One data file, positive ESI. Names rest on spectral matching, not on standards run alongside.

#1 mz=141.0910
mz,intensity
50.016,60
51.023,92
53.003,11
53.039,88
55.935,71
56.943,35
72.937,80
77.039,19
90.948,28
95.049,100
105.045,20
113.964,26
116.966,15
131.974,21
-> Ion formula C8H13O2+; adduct and structure open. (p = 0.99). Eluted at 260 s.
Annotated peaks: 95.049 = C6H7O+; 77.039 = C6H5+; 53.039 = C4H5+; 53.003 = C3HO+; 51.023 = C4H3+; 50.016 = C4H2+•

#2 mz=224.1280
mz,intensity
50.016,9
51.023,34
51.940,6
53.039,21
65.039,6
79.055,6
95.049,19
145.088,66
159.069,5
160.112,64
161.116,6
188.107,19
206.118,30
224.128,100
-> Ion formula C12H18NO3+; adduct and structure open. (p = 0.99). Eluted at 204 s.
Annotated peaks: 224.128 = C12H18NO3+ precursor; 206.118 = C12H16NO2+; 188.107 = C12H14NO+; 160.112 = C11H14N+; 145.088 = C10H11N+•; 95.049 = C6H7O+; 79.055 = C6H7+; 65.039 = C5H5+; 53.039 = C4H5+; 51.023 = C4H3+; 50.016 = C4H2+•

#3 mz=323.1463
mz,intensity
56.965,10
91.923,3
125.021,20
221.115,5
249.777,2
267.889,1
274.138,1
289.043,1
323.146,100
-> Likely formula C15H24O6 ([M+Na]+, ion C15H24NaO6+). Class: Carboxylic acids and derivatives. (p = 0.98). Eluted at 309 s.
Annotated peaks: 323.146 = C15H24NaO6+ precursor; 221.115 = C11H18NaO3+; 125.021 = C4H6NaO3+

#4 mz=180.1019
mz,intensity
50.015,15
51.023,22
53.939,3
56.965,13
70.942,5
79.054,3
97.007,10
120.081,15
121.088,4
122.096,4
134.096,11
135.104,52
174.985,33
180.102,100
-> Ion formula C10H14NO2+; adduct and structure open. (p = 1.00). Eluted at 115 s.
Annotated peaks: 180.102 = C10H14NO2+ precursor; 135.104 = C9H13N+•; 134.096 = C9H12N+; 122.096 = C8H12N+; 120.081 = C8H10N+; 79.054 = C6H7+; 51.023 = C4H3+; 50.015 = C4H2+•
Possible structures for C10H14NO2 [M]+ (probability): 2-(2,4,6-trimethylpyridin-1-ium-1-yl)acetic acid, Cc1cc(C)[n+](CC(=O)O)c(C)c1: 0.39; other: 0.61

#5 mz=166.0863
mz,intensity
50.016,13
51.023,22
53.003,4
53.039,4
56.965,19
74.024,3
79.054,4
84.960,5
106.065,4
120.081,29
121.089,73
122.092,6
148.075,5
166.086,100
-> Likely formula C9H11NO2 ([M+H]+, ion C9H12NO2+). Class: Pyridines and derivatives. (p = 0.92). Eluted at 102 s.
Annotated peaks: 166.086 = C9H12NO2+ precursor; 148.075 = C9H10NO+; 121.089 = C8H11N+•; 120.081 = C8H10N+; 106.065 = C7H8N+; 79.054 = C6H7+; 74.024 = C2H4NO2+; 53.039 = C4H5+; 53.003 = C3HO+; 51.023 = C4H3+; 50.016 = C4H2+•

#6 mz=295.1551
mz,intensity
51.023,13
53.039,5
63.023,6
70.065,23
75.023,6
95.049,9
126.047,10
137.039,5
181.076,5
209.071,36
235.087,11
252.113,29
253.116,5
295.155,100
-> Likely formula C17H18N4O ([M+H]+, ion C17H19N4O+). Class: Benzodiazepines. (p = 0.99). Eluted at 240 s.
Annotated peaks: 295.155 = C17H19N4O+ precursor; 252.113 = C15H14N3O+; 235.087 = C15H11N2O+; 209.071 = C13H9N2O+; 181.076 = C12H9N2+; 126.047 = C10H6+•; 95.049 = C6H7O+; 70.065 = C4H8N+; 63.023 = C5H3+; 53.039 = C4H5+; 51.023 = C4H3+
Possible structures for C17H18N4O [M+H]+ (probability): 6-piperazin-1-yl-11H-benzo[b][1,4]benzodiazepin-3-ol, Oc1ccc2c(c1)N=C(N1CCNCC1)c1ccccc1N2: 0.15; O=C1CC=CC2=C1C(N1CCNCC1)=Nc1ccccc1N2: 0.07; 6-piperazin-1-yl-11H-benzo[b][1,4]benzodiazepin-2-ol, Oc1ccc2c(c1)Nc1ccccc1C(N1CCNCC1)=N2 (in silico): 0.03; other: 0.75

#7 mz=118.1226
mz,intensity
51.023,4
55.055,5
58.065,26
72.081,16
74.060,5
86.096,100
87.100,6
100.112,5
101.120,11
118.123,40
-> Ion formula C6H16NO+; adduct and structure open. (p = 1.00). Eluted at 110 s.
Annotated peaks: 118.123 = C6H16NO+ precursor; 100.112 = C6H14N+; 86.096 = C5H12N+; 74.060 = C3H8NO+; 72.081 = C4H10N+; 58.065 = C3H8N+; 55.055 = C4H7+
Possible structures for C6H15NO [M+H]+ (probability): N,N-diethylethanamine oxide, CC[N+]([O-])(CC)CC: 0.10; other: 0.90

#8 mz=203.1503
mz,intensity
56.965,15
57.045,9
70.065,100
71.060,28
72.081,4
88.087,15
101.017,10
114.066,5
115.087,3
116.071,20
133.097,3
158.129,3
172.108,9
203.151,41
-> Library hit: Symmetric dimethylarginine; C8H18N4O2; [M+H]+; CN=C(NC)NCCCC(N)C(=O)O. Ambiguous: N,N-dimethylarginine (CN(C)C(=N)NCCCC(N)C(=O)O) fits too. Class: Carboxylic acids and derivatives. Eluted at 79 s.
Annotated peaks: 203.151 = C8H19N4O2+ precursor; 172.108 = C7H14N3O2+; 158.129 = C7H16N3O+; 133.097 = C5H13N2O2+; 116.071 = C5H10NO2+; 115.087 = C5H11N2O+; 88.087 = C3H10N3+; 72.081 = C4H10N+; 71.060 = C3H7N2+; 70.065 = C4H8N+; 57.045 = C2H5N2+

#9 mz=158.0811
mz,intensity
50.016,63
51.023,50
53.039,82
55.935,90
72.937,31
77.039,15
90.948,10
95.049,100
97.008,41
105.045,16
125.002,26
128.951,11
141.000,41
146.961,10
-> Ion formula C7H12NO3+; adduct and structure open. (p = 0.97). Eluted at 165 s.
Annotated peaks: 95.049 = C6H7O+; 77.039 = C6H5+; 53.039 = C4H5+; 51.023 = C4H3+; 50.016 = C4H2+•

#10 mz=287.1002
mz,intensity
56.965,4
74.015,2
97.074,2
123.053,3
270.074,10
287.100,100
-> Ion formula C13H16N2NaO4+; adduct and structure open. (p = 0.97). Eluted at 310 s.
Annotated peaks: 287.100 = C13H16N2NaO4+ precursor; 270.074 = C13H13NNaO4+; 123.053 = C4H8N2NaO+; 97.074 = C3H10N2Na+

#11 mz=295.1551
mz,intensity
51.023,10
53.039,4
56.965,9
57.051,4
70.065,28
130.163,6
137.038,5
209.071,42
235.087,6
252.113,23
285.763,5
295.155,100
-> Likely formula C17H18N4O ([M+H]+, ion C17H19N4O+). (p = 0.86). Eluted at 143 s.
Annotated peaks: 295.155 = C17H19N4O+ precursor; 252.113 = C15H14N3O+; 235.087 = C15H11N2O+; 209.071 = C13H9N2O+; 70.065 = C4H8N+; 53.039 = C4H5+; 51.023 = C4H3+
Possible structures for C17H18N4O [M+H]+ (probability): 6-piperazin-1-yl-11H-benzo[b][1,4]benzodiazepin-3-ol, Oc1ccc2c(c1)N=C(N1CCNCC1)c1ccccc1N2: 0.28; 6-piperazin-1-yl-11H-benzo[b][1,4]benzodiazepin-8-ol, Oc1ccc2c(c1)C(N1CCNCC1)=Nc1ccccc1N2: 0.09; O=C1CC=CC2=C1C(N1CCNCC1)=Nc1ccccc1N2: 0.07; 6-piperazin-1-yl-11H-benzo[b][1,4]benzodiazepin-2-ol, Oc1ccc2c(c1)Nc1ccccc1C(N1CCNCC1)=N2 (in silico): 0.04; other: 0.52

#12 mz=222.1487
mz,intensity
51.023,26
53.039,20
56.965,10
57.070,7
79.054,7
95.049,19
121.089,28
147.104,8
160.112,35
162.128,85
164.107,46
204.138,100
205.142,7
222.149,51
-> Ion formula C13H20NO2+; adduct and structure open. (p = 0.95). Eluted at 252 s.
Annotated peaks: 222.149 = C13H20NO2+ precursor; 204.138 = C13H18NO+; 164.107 = C10H14NO+; 162.128 = C11H16N+; 160.112 = C11H14N+; 121.089 = C8H11N+•; 95.049 = C6H7O+; 79.054 = C6H7+; 57.070 = C4H9+; 53.039 = C4H5+; 51.023 = C4H3+

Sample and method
Sample origin: Homo sapiens
Mass spectrometer: Q Exactive
This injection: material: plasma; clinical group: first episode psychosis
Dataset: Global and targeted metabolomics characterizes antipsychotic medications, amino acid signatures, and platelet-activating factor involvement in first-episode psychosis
